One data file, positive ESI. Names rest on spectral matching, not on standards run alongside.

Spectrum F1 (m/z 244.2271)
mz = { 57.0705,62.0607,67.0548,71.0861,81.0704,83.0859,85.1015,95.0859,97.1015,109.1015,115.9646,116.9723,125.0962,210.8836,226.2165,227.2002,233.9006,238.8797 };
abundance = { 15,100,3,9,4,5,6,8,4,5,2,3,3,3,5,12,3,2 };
ann = ["C4H9+ (C10H21NO2 lost)","C2H8NO+ (C12H22O lost)","C5H7+ (C9H23NO2 lost)","C5H11+ (C9H19NO2 lost)","C6H9+ (C8H21NO2 lost)","","","C7H11+ (C7H19NO2 lost)","","C8H13+ (C6H17NO2 lost)","","","","","C14H28NO+ (H2O lost)","C14H27O2+ (NH3 lost)","",""]
Call: [M+H]+ of N-lauroylethanolamine (C14H29NO2); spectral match. C(O)CNC(=O)CCCCCCCCCCC Lipid shorthand: NAE 12:0. Chain, branch and double-bond positions are not determined. (Organic nitrogen compounds / Organonitrogen compounds). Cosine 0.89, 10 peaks. Retention time: 308 s.

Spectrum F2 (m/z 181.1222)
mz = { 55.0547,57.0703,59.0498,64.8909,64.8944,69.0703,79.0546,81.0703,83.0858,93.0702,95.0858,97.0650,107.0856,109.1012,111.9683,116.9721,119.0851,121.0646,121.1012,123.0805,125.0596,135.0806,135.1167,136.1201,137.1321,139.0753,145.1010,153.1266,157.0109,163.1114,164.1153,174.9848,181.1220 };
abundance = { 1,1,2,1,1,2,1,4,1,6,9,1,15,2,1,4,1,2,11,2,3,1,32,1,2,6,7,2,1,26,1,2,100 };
ann = ["C4H7+ (C7H10O2 lost)","C4H9+ (C7H8O2 lost)","C3H7O+ (C8H10O lost)","","","C5H9+ (C6H8O2 lost)","C6H7+ (C5H10O2 lost)","C6H9+ (C5H8O2 lost)","C6H11+ (C5H6O2 lost)","C7H9+ (C4H8O2 lost)","C7H11+ (C4H6O2 lost)","C6H9O+ (C5H8O lost)","C8H11+ (C3H6O2 lost)","C8H13+ (C3H4O2 lost)","","","C9H11+ (C2H6O2 lost)","C8H9O+ (C3H8O lost)","","C8H11O+ (C3H6O lost)","C7H9O2+ (C4H8 lost)","","C10H15+ (CH2O2 lost)","","C10H17+ (CO2 lost)","C8H11O2+ (C3H6 lost)","C11H13+ (2 H2O lost)","","","C11H15O+ (H2O lost)","","","C11H17O2+ (precursor)"]
Call: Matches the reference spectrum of Dihydroactinidiolide. Formula C11H16O2, ion [M+H]+, structure O1C(=O)C=C2C(C)(C)CCCC12C. Stereochemistry is not determined. Compound class: Benzofurans. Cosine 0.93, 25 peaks. Retention time: 224 s.

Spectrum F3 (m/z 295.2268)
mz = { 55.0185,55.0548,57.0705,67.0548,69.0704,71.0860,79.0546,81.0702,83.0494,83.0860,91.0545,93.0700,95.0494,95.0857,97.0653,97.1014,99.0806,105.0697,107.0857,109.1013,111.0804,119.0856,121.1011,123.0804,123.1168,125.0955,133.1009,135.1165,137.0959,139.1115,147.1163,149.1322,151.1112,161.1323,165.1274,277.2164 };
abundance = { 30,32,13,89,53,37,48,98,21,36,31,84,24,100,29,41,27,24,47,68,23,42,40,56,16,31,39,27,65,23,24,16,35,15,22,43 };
ann = ["","C4H7+","C4H9+","C5H7+","C5H9+","C5H11+","C6H7+","C6H9+","C5H7O+","C6H11+","C7H7+","C7H9+","C6H7O+","C7H11+","C6H9O+ (C12H22O2 lost)","C7H13+ (C11H18O3 lost)","C6H11O+ (C12H20O2 lost)","C8H9+ (C10H22O3 lost)","C8H11+ (C10H20O3 lost)","C8H13+ (C10H18O3 lost)","","C9H11+ (C9H20O3 lost)","","C8H11O+ (C10H20O2 lost)","C9H15+ (C9H16O3 lost)","C8H13O+ (C10H18O2 lost)","C10H13+ (C8H18O3 lost)","C10H15+ (C8H16O3 lost)","C9H13O+ (C9H18O2 lost)","","C11H15+ (C7H16O3 lost)","C11H17+ (C7H14O3 lost)","C10H15O+ (C8H16O2 lost)","C12H17+ (C6H14O3 lost)","C11H17O+ (C7H14O2 lost)","C18H29O2+ (H2O lost)"]
Call: Lipid FA 18:3;O (C18H30O3, [M+H]+), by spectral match. Compound class: fatty acid. Retention time: 219 s.

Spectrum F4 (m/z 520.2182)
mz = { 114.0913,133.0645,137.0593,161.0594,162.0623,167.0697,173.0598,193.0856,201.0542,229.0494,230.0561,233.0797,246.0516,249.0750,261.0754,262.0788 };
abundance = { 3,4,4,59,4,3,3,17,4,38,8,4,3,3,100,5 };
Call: No confident match or formula. Retention time: 206 s.

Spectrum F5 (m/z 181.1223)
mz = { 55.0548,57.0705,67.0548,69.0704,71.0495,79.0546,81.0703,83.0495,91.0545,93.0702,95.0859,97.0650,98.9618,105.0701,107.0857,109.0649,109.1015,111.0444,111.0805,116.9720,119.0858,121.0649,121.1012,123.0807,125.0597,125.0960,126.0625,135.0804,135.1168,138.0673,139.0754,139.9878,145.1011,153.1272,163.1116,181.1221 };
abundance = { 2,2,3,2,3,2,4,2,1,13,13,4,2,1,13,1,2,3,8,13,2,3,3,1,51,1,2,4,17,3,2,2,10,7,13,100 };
ann = ["C4H7+ (C7H10O2 lost)","C4H9+ (C7H8O2 lost)","C5H7+ (C6H10O2 lost)","C5H9+ (C6H8O2 lost)","","C6H7+ (C5H10O2 lost)","C6H9+ (C5H8O2 lost)","","C7H7+ (C4H10O2 lost)","C7H9+ (C4H8O2 lost)","C7H11+ (C4H6O2 lost)","C6H9O+ (C5H8O lost)","","C8H9+ (C3H8O2 lost)","C8H11+ (C3H6O2 lost)","","C8H13+ (C3H4O2 lost)","C6H7O2+ (C5H10 lost)","","","C9H11+ (C2H6O2 lost)","C8H9O+ (C3H8O lost)","","C8H11O+ (C3H6O lost)","C7H9O2+ (C4H8 lost)","","","","C10H15+ (CH2O2 lost)","","C8H11O2+ (C3H6 lost)","","C11H13+ (2 H2O lost)","C10H17O+ (CO lost)","C11H15O+ (H2O lost)","C11H17O2+ (precursor)"]
Call: [M+H]+ of C11H16O2. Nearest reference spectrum Dihydroactinidiolide, CC1(C)CCCC2(C)OC(=O)C=C12; the fit is partial, so an isomer is as likely. Belongs to Organoheterocyclic compounds / Benzofurans. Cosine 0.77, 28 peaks. Retention time: 305 s.

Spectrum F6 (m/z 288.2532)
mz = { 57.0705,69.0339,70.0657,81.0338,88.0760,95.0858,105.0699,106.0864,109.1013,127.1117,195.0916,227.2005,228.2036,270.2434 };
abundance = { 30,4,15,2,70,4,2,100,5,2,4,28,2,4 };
ann = ["C4H9+","","C4H8N+","","C4H10NO+","C7H11+ (C9H23NO3 lost)","","C4H12NO2+ (C12H22O lost)","C8H13+ (C8H21NO3 lost)","","","C14H27O2+ (C2H7NO lost)","","C16H32NO2+ (H2O lost)"]
Call: Lauryl diethanolamide, C16H33NO3, [M+H]+, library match (level 2). SMILES OCCN(CCO)C(=O)CCCCCCCCCCC Chain, branch and double-bond positions are not determined. Belongs to Lipids and lipid-like molecules / Fatty Acyls. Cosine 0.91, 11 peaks. Retention time: 302 s.

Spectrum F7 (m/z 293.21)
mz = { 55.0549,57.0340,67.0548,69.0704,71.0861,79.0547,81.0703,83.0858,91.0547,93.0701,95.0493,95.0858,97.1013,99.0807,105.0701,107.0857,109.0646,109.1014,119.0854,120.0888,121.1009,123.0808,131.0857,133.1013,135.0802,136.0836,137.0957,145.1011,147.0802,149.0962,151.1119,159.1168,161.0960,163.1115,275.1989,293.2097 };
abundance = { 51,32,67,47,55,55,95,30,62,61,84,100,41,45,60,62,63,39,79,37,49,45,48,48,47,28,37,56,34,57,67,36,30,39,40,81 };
ann = ["C4H7+","","C5H7+","C5H9+","C5H11+","C6H7+","C6H9+","C6H11+","C7H7+","C7H9+","C6H7O+ (C12H22O2 lost)","C7H11+ (C11H18O3 lost)","C7H13+ (C11H16O3 lost)","C6H11O+ (C12H18O2 lost)","C8H9+ (C10H20O3 lost)","C8H11+ (C10H18O3 lost)","C7H9O+ (C11H20O2 lost)","C8H13+ (C10H16O3 lost)","C9H11+ (C9H18O3 lost)","","","C8H11O+ (C10H18O2 lost)","C10H11+ (C8H18O3 lost)","C10H13+ (C8H16O3 lost)","C9H11O+ (C9H18O2 lost)","","C9H13O+ (C9H16O2 lost)","C11H13+ (C7H16O3 lost)","C10H11O+ (C8H18O2 lost)","C10H13O+ (C8H16O2 lost)","","C12H15+ (C6H14O3 lost)","","C11H15O+ (C7H14O2 lost)","","C18H29O3+ (precursor)"]
Call: C18H30O4, seen as [M+H-H2O]+: FA 18:3;O2. Only the carbons, unsaturation and extra oxygens of the chain are known. Class: fatty acid. Retention time: 241 s.

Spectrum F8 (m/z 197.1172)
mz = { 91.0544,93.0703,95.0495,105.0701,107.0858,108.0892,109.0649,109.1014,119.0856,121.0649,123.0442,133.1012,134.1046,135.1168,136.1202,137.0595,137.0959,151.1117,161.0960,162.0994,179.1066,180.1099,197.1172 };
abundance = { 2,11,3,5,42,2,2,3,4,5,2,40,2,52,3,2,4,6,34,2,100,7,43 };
ann = ["C7H7+ (C4H10O3 lost)","C7H9+ (C4H8O3 lost)","C6H7O+ (C5H10O2 lost)","C8H9+ (C3H8O3 lost)","C8H11+ (C3H6O3 lost)","","C7H9O+ (C4H8O2 lost)","C8H13+ (C3H4O3 lost)","C9H11+ (C2H6O3 lost)","C8H9O+ (C3H8O2 lost)","C7H7O2+ (C4H10O lost)","C10H13+ (CH2O2 + H2O lost)","","C10H15+ (CH2O3 lost)","","C8H9O2+ (C3H8O lost)","C9H13O+ (C2H4O2 lost)","C10H15O+ (CH2O2 lost)","C11H13O+ (2 H2O lost)","","C11H15O2+ (H2O lost)","","C11H17O3+ (precursor)"]
Call: Neutral formula C11H16O3 ([M+H]+); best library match Loliolide, SMILES CC1(C)CC(O)CC2(C)OC(=O)C=C12. Class: Organoheterocyclic compounds / Benzofurans. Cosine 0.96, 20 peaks. Retention time: 135 s.

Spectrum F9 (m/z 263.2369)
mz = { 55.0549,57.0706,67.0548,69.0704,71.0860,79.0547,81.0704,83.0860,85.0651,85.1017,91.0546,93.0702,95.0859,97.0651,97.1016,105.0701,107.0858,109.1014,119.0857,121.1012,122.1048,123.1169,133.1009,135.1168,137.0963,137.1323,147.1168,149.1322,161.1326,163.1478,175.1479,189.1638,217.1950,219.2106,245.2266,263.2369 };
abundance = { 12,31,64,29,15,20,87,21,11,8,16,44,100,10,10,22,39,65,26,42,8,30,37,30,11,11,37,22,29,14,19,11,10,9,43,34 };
ann = ["C4H7+","C4H9+","C5H7+ (C13H24O lost)","C5H9+ (C13H22O lost)","C5H11+ (C13H20O lost)","C6H7+ (C12H24O lost)","C6H9+ (C12H22O lost)","C6H11+ (C12H20O lost)","C5H9O+ (C13H22 lost)","","C7H7+ (C11H24O lost)","C7H9+ (C11H22O lost)","C7H11+ (C11H20O lost)","C6H9O+ (C12H22 lost)","C7H13+ (C11H18O lost)","C8H9+ (C10H22O lost)","C8H11+ (C10H20O lost)","C8H13+ (C10H18O lost)","C9H11+ (C9H20O lost)","","","C9H15+ (C9H16O lost)","C10H13+ (C8H18O lost)","C10H15+ (C8H16O lost)","C9H13O+ (C9H18 lost)","C10H17+ (C8H14O lost)","C11H15+ (C7H16O lost)","C11H17+ (C7H14O lost)","C12H17+ (C6H14O lost)","","C13H19+ (C5H12O lost)","","","","","C18H31O+ (precursor)"]
Call: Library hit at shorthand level: FA 18:2 | C18H32O2 | [M+H-H2O]+. Double-bond position and branching are not determined. Belongs to fatty acid. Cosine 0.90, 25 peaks. Retention time: 313 s.

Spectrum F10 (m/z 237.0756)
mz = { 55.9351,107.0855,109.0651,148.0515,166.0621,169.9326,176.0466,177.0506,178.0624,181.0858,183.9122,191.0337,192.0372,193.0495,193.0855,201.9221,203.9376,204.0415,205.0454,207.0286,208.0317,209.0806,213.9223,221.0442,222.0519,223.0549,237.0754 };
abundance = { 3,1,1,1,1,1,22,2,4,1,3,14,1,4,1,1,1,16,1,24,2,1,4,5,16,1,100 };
ann = ["","","","","","","C10H8O3+•","","C10H10O3+•","C10H13O3+ (C2O2 lost)","","C10H7O4+ (C2H6O lost)","","C10H9O4+ (C2H4O lost)","","","","C11H8O4+•","","C10H7O5+ (C2H6 lost)","","C11H13O4+ (CO lost)","","C11H9O5+ (CH4 lost)","C11H10O5+•","","C12H13O5+ (precursor)"]
Call: C12H12O5, seen as [M+H]+. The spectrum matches 6,7,8-trimethoxychromen-2-one, c1cc2cc(OC)c(OC)c(OC)c2oc1=O (MSI level 2). Compound class: Coumarins and derivatives. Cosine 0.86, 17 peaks. Retention time: 206 s.

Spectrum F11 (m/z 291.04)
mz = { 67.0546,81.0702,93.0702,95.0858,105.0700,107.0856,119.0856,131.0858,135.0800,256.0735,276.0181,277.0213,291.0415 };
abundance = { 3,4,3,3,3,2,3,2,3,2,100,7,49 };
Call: No confident match or formula. Retention time: 286 s.

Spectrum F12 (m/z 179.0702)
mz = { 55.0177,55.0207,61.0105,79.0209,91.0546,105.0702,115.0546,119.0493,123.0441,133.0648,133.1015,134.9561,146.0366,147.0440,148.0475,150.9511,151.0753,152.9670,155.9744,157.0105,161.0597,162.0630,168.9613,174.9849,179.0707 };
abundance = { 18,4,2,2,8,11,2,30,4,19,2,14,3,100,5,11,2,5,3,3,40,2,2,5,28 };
ann = ["C3H3O+ (C7H8O2 lost)","","","","C7H7+ benzyl/tropylium","C8H9+ (C2H2O3 lost)","C9H7+ (CH2O2 + H2O lost)","C8H7O+ (C2H4O2 lost)","C7H7O2+ (C3H4O lost)","C9H9O+ (CH2O2 lost)","","","","C9H7O2+ coumaroyl acylium","","","C9H11O2+ (CO lost)","","","","C10H9O2+ (H2O lost)","","","","C10H11O3+ (precursor)"]
Call: Putatively Coniferyl aldehyde (C10H10O3, [M+H]+): COc1cc(C=CC=O)ccc1O. Belongs to Benzenoids > Phenols. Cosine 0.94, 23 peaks. Retention time: 140 s.

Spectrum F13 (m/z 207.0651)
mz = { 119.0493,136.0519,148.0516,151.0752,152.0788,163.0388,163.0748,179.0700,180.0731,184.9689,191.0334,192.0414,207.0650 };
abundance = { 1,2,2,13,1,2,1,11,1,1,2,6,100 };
ann = ["","C8H8O2+•","C9H8O2+•","C9H11O2+ (C2O2 lost)","","C9H7O3+ (C2H4O lost)","C10H11O2+ (CO2 lost)","C10H11O3+ (CO lost)","","","C10H7O4+ (CH4 lost)","C10H8O4+•","C11H11O4+ (precursor)"]
Call: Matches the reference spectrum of Scoparone. Formula C11H10O4, ion [M+H]+, structure COc1cc2ccc(=O)oc2cc1OC. Class: Coumarins and derivatives. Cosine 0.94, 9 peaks. Retention time: 153 s.

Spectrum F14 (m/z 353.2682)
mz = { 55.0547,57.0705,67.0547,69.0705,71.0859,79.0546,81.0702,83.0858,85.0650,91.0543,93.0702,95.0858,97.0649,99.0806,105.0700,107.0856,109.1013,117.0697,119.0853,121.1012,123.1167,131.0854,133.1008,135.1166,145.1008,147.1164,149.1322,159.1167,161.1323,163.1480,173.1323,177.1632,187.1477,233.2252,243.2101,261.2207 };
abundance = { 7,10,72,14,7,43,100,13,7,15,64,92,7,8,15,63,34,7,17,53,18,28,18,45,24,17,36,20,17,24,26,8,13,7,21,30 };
ann = ["C4H7+","C4H9+","C5H7+","C5H9+","","C6H7+","C6H9+","C6H11+","C5H9O+","C7H7+","C7H9+","C7H11+","","C6H11O+","C8H9+","C8H11+","C8H13+","C9H9+","C9H11+","","C9H15+","C10H11+","C10H13+","C10H15+","C11H13+","C11H15+","C11H17+","C12H15+ (C9H22O4 lost)","C12H17+ (C9H20O4 lost)","C12H19+ (C9H18O4 lost)","C13H17+ (C8H20O4 lost)","C13H21+ (C8H16O4 lost)","C14H19+ (C7H18O4 lost)","","C18H27+ (C3H10O4 lost)","C18H29O+ (C3H8O3 lost)"]
Call: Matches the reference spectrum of MG 18:3: C21H36O4, ion [M+H]+. Class: monoacylglycerol. Retention time: 320 s.

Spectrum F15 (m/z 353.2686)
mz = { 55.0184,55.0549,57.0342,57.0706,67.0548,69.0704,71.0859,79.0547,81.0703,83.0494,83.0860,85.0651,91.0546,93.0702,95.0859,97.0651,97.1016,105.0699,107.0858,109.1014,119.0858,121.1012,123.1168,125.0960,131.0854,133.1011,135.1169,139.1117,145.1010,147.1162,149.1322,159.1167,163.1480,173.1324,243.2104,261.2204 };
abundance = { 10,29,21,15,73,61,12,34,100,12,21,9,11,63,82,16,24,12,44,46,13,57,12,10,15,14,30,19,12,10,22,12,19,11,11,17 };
ann = ["","C4H7+","C3H5O+","C4H9+","C5H7+","C5H9+","","C6H7+","C6H9+","","C6H11+","C5H9O+","C7H7+","C7H9+","C7H11+","","C7H13+","C8H9+","C8H11+","C8H13+","C9H11+","","C9H15+","","C10H11+","C10H13+","C10H15+","","C11H13+","C11H15+","C11H17+","C12H15+ (C9H22O4 lost)","C12H19+ (C9H18O4 lost)","C13H17+ (C8H20O4 lost)","C18H27+ (C3H10O4 lost)",""]
Call: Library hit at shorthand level: MG 18:3 | C21H36O4 | [M+H]+. The chain is known only by its carbons and double bonds. Class: monoacylglycerol. Retention time: 278 s.

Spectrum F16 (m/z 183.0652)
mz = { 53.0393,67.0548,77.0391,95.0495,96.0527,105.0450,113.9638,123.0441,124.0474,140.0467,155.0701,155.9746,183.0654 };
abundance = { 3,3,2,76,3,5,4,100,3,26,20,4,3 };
ann = ["C4H5+ (C5H6O4 lost)","C5H7+ (C4H4O4 lost)","C6H5+ phenyl","C6H7O+ (C3H4O3 lost)","","","","C7H7O2+ (C2H4O2 lost)","","C7H8O3+•","C8H11O3+ (CO lost)","","C9H11O4+ (precursor)"]
Call: Neutral formula C9H10O4 ([M+H]+); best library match Syringaldehyde, SMILES COc1cc(C=O)cc(OC)c1O. A positional isomer or stereoisomer could give the same spectrum. (Phenols). Retention time: 118 s.

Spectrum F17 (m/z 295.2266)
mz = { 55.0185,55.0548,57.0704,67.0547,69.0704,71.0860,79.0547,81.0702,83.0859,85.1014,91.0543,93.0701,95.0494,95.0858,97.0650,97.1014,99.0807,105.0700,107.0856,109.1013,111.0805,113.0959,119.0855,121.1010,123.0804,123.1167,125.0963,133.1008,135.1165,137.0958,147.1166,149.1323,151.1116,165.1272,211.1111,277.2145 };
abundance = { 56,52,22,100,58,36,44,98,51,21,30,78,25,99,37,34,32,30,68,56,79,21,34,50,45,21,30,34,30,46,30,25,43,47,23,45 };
ann = ["","C4H7+","C4H9+","C5H7+","C5H9+","C5H11+","C6H7+","C6H9+","C6H11+","C6H13+","C7H7+","C7H9+","C6H7O+","C7H11+","C6H9O+ (C12H22O2 lost)","C7H13+ (C11H18O3 lost)","C6H11O+ (C12H20O2 lost)","C8H9+ (C10H22O3 lost)","C8H11+ (C10H20O3 lost)","C8H13+ (C10H18O3 lost)","","C7H13O+ (C11H18O2 lost)","C9H11+ (C9H20O3 lost)","","C8H11O+ (C10H20O2 lost)","C9H15+ (C9H16O3 lost)","C8H13O+ (C10H18O2 lost)","C10H13+ (C8H18O3 lost)","C10H15+ (C8H16O3 lost)","C9H13O+ (C9H18O2 lost)","C11H15+ (C7H16O3 lost)","C11H17+ (C7H14O3 lost)","C10H15O+ (C8H16O2 lost)","C11H17O+ (C7H14O2 lost)","",""]
Call: C18H30O3, seen as [M+H]+: FA 18:3;O. Compound class: fatty acid. Retention time: 268 s.

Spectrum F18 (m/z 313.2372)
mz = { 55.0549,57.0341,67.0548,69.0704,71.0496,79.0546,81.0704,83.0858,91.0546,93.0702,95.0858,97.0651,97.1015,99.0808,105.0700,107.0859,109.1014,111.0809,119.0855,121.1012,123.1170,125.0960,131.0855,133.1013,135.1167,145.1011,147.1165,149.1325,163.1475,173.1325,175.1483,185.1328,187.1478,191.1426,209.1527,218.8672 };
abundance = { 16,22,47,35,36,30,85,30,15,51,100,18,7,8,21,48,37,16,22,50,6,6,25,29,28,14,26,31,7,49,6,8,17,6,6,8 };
ann = ["C4H7+","","C5H7+","C5H9+","","","C6H9+","C6H11+","","C7H9+","C7H11+","","","","C8H9+","C8H11+","C8H13+","C7H11O+","","","","","C10H11+ (C8H22O4 lost)","C10H13+ (C8H20O4 lost)","C10H15+ (C8H18O4 lost)","","C11H15+ (C7H18O4 lost)","C11H17+ (C7H16O4 lost)","","","","","","","",""]
Call: Level 3: C18H32O4 | [M+H]+ | FA 18:2;O2 or isomer. The places of the oxygens and of any double bond are not determined. (fatty acid). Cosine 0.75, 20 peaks. Retention time: 271 s.

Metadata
Sample origin: Euphorbiaceae
MS platform: Q-Exactive Plus
Preparation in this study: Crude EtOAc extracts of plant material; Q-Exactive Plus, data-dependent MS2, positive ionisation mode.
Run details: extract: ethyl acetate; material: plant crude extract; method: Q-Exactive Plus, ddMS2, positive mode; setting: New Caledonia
Project: New Caledonian Euphorbiaceae part1
